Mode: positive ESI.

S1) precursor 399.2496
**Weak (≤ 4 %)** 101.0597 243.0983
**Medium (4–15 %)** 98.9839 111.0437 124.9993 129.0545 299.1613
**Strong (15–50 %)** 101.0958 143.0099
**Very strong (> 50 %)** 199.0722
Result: [M+H]+ of C18H39O7P. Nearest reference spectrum Tri(butoxyethyl)phosphate, CCCCOCCOP(=O)(OCCOCCCC)OCCOCCCC; the fit is partial, so an isomer is as likely. Belongs to Organic acids and derivatives / Organic phosphoric acids and derivatives. RT 7.4 min.
Assigned peaks: 299.1613 = C12H28O6P+; 243.0983 = C8H20O6P+; 199.0722 = C6H16O5P+; 143.0099 = C2H8O5P+; 124.9993 = C2H6O4P+

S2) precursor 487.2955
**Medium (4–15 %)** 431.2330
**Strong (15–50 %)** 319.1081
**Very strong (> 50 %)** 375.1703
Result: C29H44O4P+; most likely C29H43O4P as [M+H]+. No structure assigned. Likely class: Organic phosphoric acids and derivatives. RT 12.4 min.
Assigned peaks: 431.2330 = C25H36O4P+ (C4H8 lost); 375.1703 = C21H28O4P+; 319.1081 = C17H20O4P+
Ranked candidates for C29H43O4P [M+H]+: CC(C)(C)c1cc2c(c(C(C)(C)C)c1)OP(=O)(O)Oc1c(cc(C(C)(C)C)cc1C(C)(C)C)C2: 0.45; CC(C)(C)c1ccc2c(C(C)(C)C)c1Cc1c(C(C)(C)C)ccc(c1C(C)(C)C)OP(=O)(O)O2: 0.04; COP1(=O)Oc2c(cc(C(C)(C)C)cc2C(C)(C)C)-c2cc(C(C)(C)C)cc(C(C)(C)C)c2O1: 0.04; CC(C)(C)c1cc2c(c(C(C)(C)C)c1)Cc1c(cc(C(C)(C)C)cc1C(C)(C)C)OP(=O)(O)O2: 0.04; not listed: 0.43

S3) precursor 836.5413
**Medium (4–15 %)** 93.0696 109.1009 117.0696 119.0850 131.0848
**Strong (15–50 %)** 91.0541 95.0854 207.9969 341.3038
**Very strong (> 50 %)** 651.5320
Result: Fragments are those of a phosphatidylserine. Mass fits PS 40:6, C46H78NO10P, as [M+H]+. Sum composition; the individual chains are not resolved. RT 11.7 min.
Assigned peaks: 341.3038 = C21H41O3+; 131.0848 = C10H11+; 119.0850 = C9H11+; 117.0696 = C9H9+; 109.1009 = C8H13+; 95.0854 = C7H11+; 93.0696 = C7H9+; 91.0541 = C7H7+

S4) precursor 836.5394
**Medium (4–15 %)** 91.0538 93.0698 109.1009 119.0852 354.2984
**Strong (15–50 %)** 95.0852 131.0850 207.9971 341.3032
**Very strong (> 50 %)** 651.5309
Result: [M+H]+ of PS 40:6, C46H78NO10P (rule-based lipid annotation). RT 7.8 min.
Assigned peaks: 354.2984 = C21H40NO3+; 341.3032 = C21H41O3+; 131.0850 = C10H11+; 119.0852 = C9H11+; 109.1009 = C8H13+; 95.0852 = C7H11+; 93.0698 = C7H9+; 91.0538 = C7H7+

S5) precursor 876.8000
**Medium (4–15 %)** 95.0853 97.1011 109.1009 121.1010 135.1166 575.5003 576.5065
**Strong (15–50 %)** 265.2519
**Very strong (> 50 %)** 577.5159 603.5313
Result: Lipid: TG 52:2 (C55H102O6, [M+NH4]+). Only the total of carbons and double bonds is known. RT 3.3 min.
Assigned peaks: 603.5313 = C39H71O4+; 577.5159 = C37H69O4+; 575.5003 = C37H67O4+; 265.2519 = C18H33O+; 135.1166 = C10H15+; 121.1010 = C9H13+; 109.1009 = C8H13+; 97.1011 = C7H13+; 95.0853 = C7H11+

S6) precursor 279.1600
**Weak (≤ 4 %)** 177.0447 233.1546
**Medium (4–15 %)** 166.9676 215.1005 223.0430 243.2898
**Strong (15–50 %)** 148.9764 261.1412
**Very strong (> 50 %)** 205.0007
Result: Unknown. RT 17.4 min.

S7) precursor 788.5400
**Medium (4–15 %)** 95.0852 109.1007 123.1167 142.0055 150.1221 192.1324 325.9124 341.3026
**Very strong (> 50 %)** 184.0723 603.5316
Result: Level 3: PS 36:2 | C42H78NO10P | [M+H]+. RT 15.4 min.
Assigned peaks: 603.5316 = C39H71O4+; 341.3026 = C21H41O3+; 123.1167 = C9H15+; 109.1007 = C8H13+; 95.0852 = C7H11+

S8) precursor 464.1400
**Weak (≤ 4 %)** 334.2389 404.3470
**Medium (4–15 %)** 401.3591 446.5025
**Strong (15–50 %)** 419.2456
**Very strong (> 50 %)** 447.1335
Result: Unassigned. RT 5.8 min.

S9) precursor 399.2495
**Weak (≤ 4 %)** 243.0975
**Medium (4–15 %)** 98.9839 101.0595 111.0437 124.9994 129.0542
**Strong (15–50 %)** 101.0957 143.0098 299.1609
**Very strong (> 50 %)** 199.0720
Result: Level 3: C18H39O7P | [M+H]+ | Tri(butoxyethyl)phosphate or isomer | CCCCOCCOP(=O)(OCCOCCCC)OCCOCCCC. Compound class: Organic acids and derivatives / Organic phosphoric acids and derivatives. RT 5.3 min.
Assigned peaks: 299.1609 = C12H28O6P+; 243.0975 = C8H20O6P+; 199.0720 = C6H16O5P+; 143.0098 = C2H8O5P+; 124.9994 = C2H6O4P+; 101.0957 = C6H13O+; 98.9839 = H4O4P+

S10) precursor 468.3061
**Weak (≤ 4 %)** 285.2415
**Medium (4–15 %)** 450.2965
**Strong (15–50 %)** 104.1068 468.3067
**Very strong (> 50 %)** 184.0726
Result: LPC 14:0, C22H46NO7P, [M+H]+; lysophosphatidylcholine by its class-specific fragments. Branching and the place of the chain on the backbone are not determined. RT 10.9 min.
Assigned peaks: 468.3067 = C22H47NO7P+ precursor; 450.2965 = C22H45NO6P+ (H2O lost); 184.0726 = C5H15NO4P+; 104.1068 = C5H14NO+

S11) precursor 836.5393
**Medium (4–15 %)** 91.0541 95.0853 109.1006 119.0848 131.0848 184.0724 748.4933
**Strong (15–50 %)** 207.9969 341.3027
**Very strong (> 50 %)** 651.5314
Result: Lipid: PS 40:6 (C46H78NO10P, [M+H]+). RT 18.4 min.
Assigned peaks: 341.3027 = C21H41O3+; 131.0848 = C10H11+; 119.0848 = C9H11+; 109.1006 = C8H13+; 95.0853 = C7H11+; 91.0541 = C7H7+

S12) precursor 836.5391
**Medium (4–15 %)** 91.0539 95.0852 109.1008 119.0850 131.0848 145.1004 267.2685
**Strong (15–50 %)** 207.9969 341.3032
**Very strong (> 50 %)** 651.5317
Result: PS 40:6, C46H78NO10P, [M+H]+; phosphatidylserine by its class-specific fragments. Sum composition; the individual chains are not resolved. RT 14.2 min.
Assigned peaks: 341.3032 = C21H41O3+; 267.2685 = C18H35O+; 145.1004 = C11H13+; 131.0848 = C10H11+; 119.0850 = C9H11+; 109.1008 = C8H13+; 95.0852 = C7H11+; 91.0539 = C7H7+

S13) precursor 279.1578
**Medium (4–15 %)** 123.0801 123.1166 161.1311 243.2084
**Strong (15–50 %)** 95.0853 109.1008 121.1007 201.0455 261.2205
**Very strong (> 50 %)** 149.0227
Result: C16H23O4+; most likely C16H22O4 as [M+H]+. No structure assigned. Likely class: Benzene and substituted derivatives. RT 15.2 min.
Assigned peaks: 161.1311 = C12H17+; 149.0227 = C8H5O3+; 123.1166 = C9H15+; 123.0801 = C8H11O+; 121.1007 = C9H13+; 109.1008 = C8H13+; 95.0853 = C7H11+
Ranked candidates for C16H22O4 [M+H]+: Dibutyl phthalate, CCCCOC(=O)c1ccccc1C(=O)OCCCC: 0.30; Diisobutyl phthalate, CC(C)COC(=O)c1ccccc1C(=O)OCC(C)C: 0.05; not listed: 0.65

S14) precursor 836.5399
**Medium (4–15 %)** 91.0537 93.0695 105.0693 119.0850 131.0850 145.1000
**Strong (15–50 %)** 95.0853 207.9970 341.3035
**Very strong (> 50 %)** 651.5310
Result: Fragments are those of a phosphatidylserine. Mass fits PS 40:6, C46H78NO10P, as [M+H]+. RT 13.0 min.
Assigned peaks: 341.3035 = C21H41O3+; 145.1000 = C11H13+; 131.0850 = C10H11+; 119.0850 = C9H11+; 105.0693 = C8H9+; 95.0853 = C7H11+; 93.0695 = C7H9+; 91.0537 = C7H7+

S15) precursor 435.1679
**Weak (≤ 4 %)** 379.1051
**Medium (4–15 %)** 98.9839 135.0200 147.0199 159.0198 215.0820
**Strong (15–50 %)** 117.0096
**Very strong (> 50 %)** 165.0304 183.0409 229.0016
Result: C19H33O7P2+; most likely C19H32O7P2 as [M+H]+. No structure assigned. Likely class: Benzene and substituted derivatives. RT 16.7 min.
Assigned peaks: 229.0016 = C5H11O6P2+; 215.0820 = C10H16O3P+; 165.0304 = C5H10O4P+; 159.0198 = C6H8O3P+; 147.0199 = C5H8O3P+; 135.0200 = C4H8O3P+; 98.9839 = H4O4P+
Ranked candidates for C19H32O7P2 [M+H]+: CC(C)(C)c1ccc(OP2OCC(CO)(COP(O)O)CO2)c(C(C)(C)C)c1 (in silico): 0.20; not listed: 0.80

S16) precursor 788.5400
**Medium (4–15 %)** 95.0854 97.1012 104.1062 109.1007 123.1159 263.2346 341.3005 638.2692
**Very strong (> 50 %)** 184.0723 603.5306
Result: Level 3: PS 36:2 | C42H78NO10P | [M+H]+. Sum composition; the individual chains are not resolved. RT 16.4 min.
Assigned peaks: 603.5306 = C39H71O4+; 123.1159 = C9H15+; 109.1007 = C8H13+; 97.1012 = C7H13+; 95.0854 = C7H11+

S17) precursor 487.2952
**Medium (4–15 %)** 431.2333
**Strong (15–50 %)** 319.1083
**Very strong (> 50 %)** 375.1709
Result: C29H44O4P+; most likely C29H43O4P as [M+H]+. No structure assigned. Likely class: Organic phosphoric acids and derivatives. RT 10.2 min.
Assigned peaks: 431.2333 = C25H36O4P+ (C4H8 lost); 375.1709 = C21H28O4P+; 319.1083 = C17H20O4P+
Ranked candidates for C29H43O4P [M+H]+: CC(C)(C)c1cc2c(c(C(C)(C)C)c1)OP(=O)(O)Oc1c(cc(C(C)(C)C)cc1C(C)(C)C)C2: 0.45; CC(C)(C)c1ccc2c(C(C)(C)C)c1Cc1c(C(C)(C)C)ccc(c1C(C)(C)C)OP(=O)(O)O2: 0.04; COP1(=O)Oc2c(cc(C(C)(C)C)cc2C(C)(C)C)-c2cc(C(C)(C)C)cc(C(C)(C)C)c2O1: 0.04; CC(C)(C)c1cc2c(c(C(C)(C)C)c1)Cc1c(cc(C(C)(C)C)cc1C(C)(C)C)OP(=O)(O)O2: 0.04; not listed: 0.43

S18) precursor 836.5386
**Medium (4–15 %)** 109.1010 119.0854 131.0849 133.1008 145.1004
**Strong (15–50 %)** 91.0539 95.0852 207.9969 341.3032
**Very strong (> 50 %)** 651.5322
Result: Level 3: PS 40:6 | C46H78NO10P | [M+H]+. RT 9.3 min.
Assigned peaks: 341.3032 = C21H41O3+; 145.1004 = C11H13+; 133.1008 = C10H13+; 131.0849 = C10H11+; 119.0854 = C9H11+; 109.1010 = C8H13+; 95.0852 = C7H11+; 91.0539 = C7H7+

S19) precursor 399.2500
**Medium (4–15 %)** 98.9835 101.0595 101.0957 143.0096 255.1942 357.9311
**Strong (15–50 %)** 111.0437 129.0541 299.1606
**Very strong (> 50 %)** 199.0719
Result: Tentative: Tri(butoxyethyl)phosphate (C18H39O7P, [M+H]+), C(CCC)OCCOP(=O)(OCCOCCCC)OCCOCCCC, or a close isomer. Belongs to Organic acids and derivatives / Organic phosphoric acids and derivatives. RT 1.0 min.
Assigned peaks: 299.1606 = C12H28O6P+; 199.0719 = C6H16O5P+; 143.0096 = C2H8O5P+; 101.0957 = C6H13O+; 98.9835 = H4O4P+

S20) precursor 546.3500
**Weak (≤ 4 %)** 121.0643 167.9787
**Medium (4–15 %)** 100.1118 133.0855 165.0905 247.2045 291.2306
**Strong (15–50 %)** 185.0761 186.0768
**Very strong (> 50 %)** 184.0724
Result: Level 3: LPC 20:3 | C28H52NO7P | [M+H]+. The chain is known only by its carbons and double bonds. RT 12.7 min.
Assigned peaks: 291.2306 = C19H31O2+; 247.2045 = C17H27O+; 184.0724 = C5H15NO4P+; 165.0905 = C10H13O2+; 100.1118 = C6H14N+

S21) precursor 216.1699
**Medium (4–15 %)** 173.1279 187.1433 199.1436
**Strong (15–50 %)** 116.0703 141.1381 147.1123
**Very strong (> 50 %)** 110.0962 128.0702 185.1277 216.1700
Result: C10H22N3O2+; most likely C10H21N3O2 as [M+H]+. No structure assigned. Likely class: Carboxylic acids and derivatives. RT 3.8 min.
Assigned peaks: 216.1700 = C10H22N3O2+ precursor; 199.1436 = C10H19N2O2+ (NH3 lost); 187.1433 = C9H19N2O2+ (CH3N lost); 185.1277 = C9H17N2O2+ (CH5N lost); 173.1279 = C8H17N2O2+ (C2H5N lost); 147.1123 = C6H15N2O2+ (C4H7N lost); 141.1381 = C8H17N2+ (C2H5NO2 lost); 128.0702 = C6H10NO2+ (C4H12N2 lost); 116.0703 = C5H10NO2+; 110.0962 = C7H12N+

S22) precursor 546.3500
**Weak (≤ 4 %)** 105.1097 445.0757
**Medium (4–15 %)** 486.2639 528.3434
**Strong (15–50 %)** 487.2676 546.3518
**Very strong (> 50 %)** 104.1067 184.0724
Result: lysophosphatidylcholine; LPC 20:3; C28H52NO7P; [M+H]+. Double-bond position and branching are not determined. RT 16.9 min.
Assigned peaks: 546.3518 = C28H53NO7P+ precursor; 528.3434 = C28H51NO6P+ (H2O lost); 184.0724 = C5H15NO4P+; 104.1067 = C5H14NO+

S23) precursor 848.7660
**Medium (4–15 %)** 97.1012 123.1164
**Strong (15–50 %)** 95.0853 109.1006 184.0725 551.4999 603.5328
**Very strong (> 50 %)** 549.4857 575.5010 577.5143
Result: triacylglycerol; TG 50:2; C53H98O6; [M+NH4]+. RT 3.3 min.
Assigned peaks: 603.5328 = C39H71O4+; 575.5010 = C37H67O4+; 551.4999 = C35H67O4+; 549.4857 = C35H65O4+; 123.1164 = C9H15+; 109.1006 = C8H13+; 97.1012 = C7H13+; 95.0853 = C7H11+

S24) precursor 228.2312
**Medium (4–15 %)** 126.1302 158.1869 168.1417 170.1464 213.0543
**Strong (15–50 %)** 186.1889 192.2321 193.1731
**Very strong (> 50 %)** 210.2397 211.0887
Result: Unassigned. RT 15.3 min.

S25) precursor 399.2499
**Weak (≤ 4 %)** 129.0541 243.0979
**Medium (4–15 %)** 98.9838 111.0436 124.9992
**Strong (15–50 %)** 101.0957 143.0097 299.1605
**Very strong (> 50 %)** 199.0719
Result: Level 3: C18H39O7P | [M+H]+ | Tri(butoxyethyl)phosphate or isomer | CCCCOCCOP(=O)(OCCOCCCC)OCCOCCCC. Class: Organic phosphoric acids and derivatives. RT 11.6 min.
Assigned peaks: 299.1605 = C12H28O6P+; 243.0979 = C8H20O6P+; 199.0719 = C6H16O5P+; 143.0097 = C2H8O5P+; 124.9992 = C2H6O4P+; 101.0957 = C6H13O+; 98.9838 = H4O4P+

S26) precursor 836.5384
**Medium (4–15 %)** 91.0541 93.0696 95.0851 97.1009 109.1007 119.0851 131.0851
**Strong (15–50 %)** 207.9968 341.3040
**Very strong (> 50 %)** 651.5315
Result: Fragments are those of a phosphatidylserine. Mass fits PS 40:6, C46H78NO10P, as [M+H]+. Sum composition; the individual chains are not resolved. RT 16.2 min.
Assigned peaks: 341.3040 = C21H41O3+; 131.0851 = C10H11+; 119.0851 = C9H11+; 109.1007 = C8H13+; 97.1009 = C7H13+; 95.0851 = C7H11+; 93.0696 = C7H9+; 91.0541 = C7H7+

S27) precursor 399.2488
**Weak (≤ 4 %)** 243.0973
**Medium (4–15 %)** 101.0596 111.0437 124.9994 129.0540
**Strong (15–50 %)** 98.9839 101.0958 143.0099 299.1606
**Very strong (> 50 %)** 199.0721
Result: [M+H]+ of C18H39O7P. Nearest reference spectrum Tri(butoxyethyl)phosphate, CCCCOCCOP(=O)(OCCOCCCC)OCCOCCCC; the fit is partial, so an isomer is as likely. Class: Organic acids and derivatives / Organic phosphoric acids and derivatives. RT 10.6 min.
Assigned peaks: 299.1606 = C12H28O6P+; 199.0721 = C6H16O5P+; 143.0099 = C2H8O5P+; 124.9994 = C2H6O4P+

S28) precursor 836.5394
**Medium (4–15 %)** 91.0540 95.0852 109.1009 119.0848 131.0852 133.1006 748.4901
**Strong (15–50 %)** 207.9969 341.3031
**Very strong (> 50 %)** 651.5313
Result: phosphatidylserine; PS 40:6; C46H78NO10P; [M+H]+. Sum composition; the individual chains are not resolved. RT 17.3 min.
Assigned peaks: 748.4901 = C42H71NO8P+ (C4H8O2 lost); 341.3031 = C21H41O3+; 133.1006 = C10H13+; 131.0852 = C10H11+; 119.0848 = C9H11+; 109.1009 = C8H13+; 95.0852 = C7H11+; 91.0540 = C7H7+

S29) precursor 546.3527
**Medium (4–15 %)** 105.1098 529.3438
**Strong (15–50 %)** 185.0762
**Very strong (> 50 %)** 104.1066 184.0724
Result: lysophosphatidylcholine; LPC 20:3; C28H52NO7P; [M+H]+. The chain is known only by its carbons and double bonds. RT 16.8 min.
Assigned peaks: 184.0724 = C5H15NO4P+; 104.1066 = C5H14NO+

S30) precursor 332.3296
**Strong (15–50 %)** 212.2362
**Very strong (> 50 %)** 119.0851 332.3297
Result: Composition C23H42N+; not identified further. Likely class: Benzene and substituted derivatives. RT 13.4 min.
Assigned peaks: 332.3297 = C23H42N+ precursor; 212.2362 = C14H30N+; 119.0851 = C9H11+

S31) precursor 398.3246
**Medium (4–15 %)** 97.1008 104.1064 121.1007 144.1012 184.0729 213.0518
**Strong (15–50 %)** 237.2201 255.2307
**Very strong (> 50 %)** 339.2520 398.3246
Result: Composition C23H44NO4+; not identified further. Likely class: Fatty Acyls. RT 15.2 min.
Assigned peaks: 398.3246 = C23H44NO4+ precursor; 339.2520 = C20H35O4+ (C3H9N lost); 255.2307 = C16H31O2+; 237.2201 = C16H29O+; 184.0729 = C9H12O4+•; 144.1012 = C7H14NO2+; 121.1007 = C9H13+; 104.1064 = C5H14NO+; 97.1008 = C7H13+

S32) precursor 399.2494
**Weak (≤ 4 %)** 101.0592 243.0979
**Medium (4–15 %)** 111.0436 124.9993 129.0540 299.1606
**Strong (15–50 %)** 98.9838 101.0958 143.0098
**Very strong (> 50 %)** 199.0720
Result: Formula C18H39O7P, ion [M+H]+. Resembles Tri(butoxyethyl)phosphate (CCCCOCCOP(=O)(OCCOCCCC)OCCOCCCC) but not peak for peak; possibly an isomer. (Organic acids and derivatives > Organic phosphoric acids and derivatives). RT 9.5 min.
Assigned peaks: 299.1606 = C12H28O6P+; 243.0979 = C8H20O6P+; 199.0720 = C6H16O5P+; 143.0098 = C2H8O5P+; 124.9993 = C2H6O4P+

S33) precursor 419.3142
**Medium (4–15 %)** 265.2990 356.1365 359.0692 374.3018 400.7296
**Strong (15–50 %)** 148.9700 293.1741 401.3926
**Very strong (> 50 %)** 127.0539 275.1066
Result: Unassigned. RT 7.0 min.

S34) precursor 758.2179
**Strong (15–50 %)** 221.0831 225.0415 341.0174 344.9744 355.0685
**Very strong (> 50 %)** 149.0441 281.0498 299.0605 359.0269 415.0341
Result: Unassigned. RT 4.3 min.

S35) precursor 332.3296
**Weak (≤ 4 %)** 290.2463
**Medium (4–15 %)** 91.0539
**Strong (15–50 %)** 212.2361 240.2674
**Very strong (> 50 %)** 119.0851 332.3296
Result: Composition C23H42N+; not identified further. Likely class: Benzene and substituted derivatives. RT 15.7 min.
Assigned peaks: 332.3296 = C23H42N+ precursor; 240.2674 = C16H34N+ (C7H8 lost); 212.2361 = C14H30N+; 119.0851 = C9H11+; 91.0539 = C7H7+

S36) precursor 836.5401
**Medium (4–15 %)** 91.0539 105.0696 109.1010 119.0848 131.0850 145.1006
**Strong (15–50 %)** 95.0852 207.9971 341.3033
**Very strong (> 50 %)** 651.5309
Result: PS 40:6, C46H78NO10P, [M+H]+; phosphatidylserine by its class-specific fragments. RT 15.1 min.
Assigned peaks: 341.3033 = C21H41O3+; 145.1006 = C11H13+; 131.0850 = C10H11+; 119.0848 = C9H11+; 109.1010 = C8H13+; 105.0696 = C8H9+; 95.0852 = C7H11+; 91.0539 = C7H7+

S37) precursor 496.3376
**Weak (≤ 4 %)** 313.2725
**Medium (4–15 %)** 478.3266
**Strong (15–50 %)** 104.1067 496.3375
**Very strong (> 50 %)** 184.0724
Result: [M+H]+ of LPC 16:0, C24H50NO7P (rule-based lipid annotation). RT 18.8 min.
Assigned peaks: 496.3375 = C24H51NO7P+ precursor; 478.3266 = C24H49NO6P+ (H2O lost); 184.0724 = C5H15NO4P+; 104.1067 = C5H14NO+

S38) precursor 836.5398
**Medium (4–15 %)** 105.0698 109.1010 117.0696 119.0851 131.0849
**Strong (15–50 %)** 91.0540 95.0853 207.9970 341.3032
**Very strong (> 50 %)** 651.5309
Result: [M+H]+ of PS 40:6, C46H78NO10P (rule-based lipid annotation). Sum composition; the individual chains are not resolved. RT 6.8 min.
Assigned peaks: 341.3032 = C21H41O3+; 131.0849 = C10H11+; 119.0851 = C9H11+; 117.0696 = C9H9+; 109.1010 = C8H13+; 105.0698 = C8H9+; 95.0853 = C7H11+; 91.0540 = C7H7+

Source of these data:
Sample origin: Mus musculus
MS platform: LTQ Orbitrap Velos
This injection: treatment: mock infection (PBS); material: lung; method: lipidomics LC-MS/MS positive mode, LTQ Orbitrap Velos; time: 4 days
Study: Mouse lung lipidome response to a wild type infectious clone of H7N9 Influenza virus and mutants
